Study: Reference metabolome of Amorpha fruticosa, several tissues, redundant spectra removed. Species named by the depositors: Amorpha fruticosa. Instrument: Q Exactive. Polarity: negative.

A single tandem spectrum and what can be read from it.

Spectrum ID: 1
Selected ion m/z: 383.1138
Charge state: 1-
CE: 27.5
'383.113': 1000 [C21H19O7- precursor]
'337.109': 388 [C20H17O5- (loss of CH2O2)]
'213.092': 255 [C14H13O2-]
'279.030': 223
'267.030': 131
'365.101': 111
'286.048': 102 [C15H10O6-•]
'239.108': 96 [C16H15O2-]
'175.077': 87 [C11H11O2-]
'277.124': 82 [C19H17O2-]
'285.038': 80
'303.140': 79
'107.050': 75 [C7H7O-]
'225.093': 75 [C15H13O2-]
'164.012': 62
'196.001': 62
'365.138': 59
'59.014': 57 [C2H3O2-]
'69.940': 54
'119.050': 54 [C8H7O-]
'338.112': 50
'347.128': 46
Result: The ion is C21H19O7-.
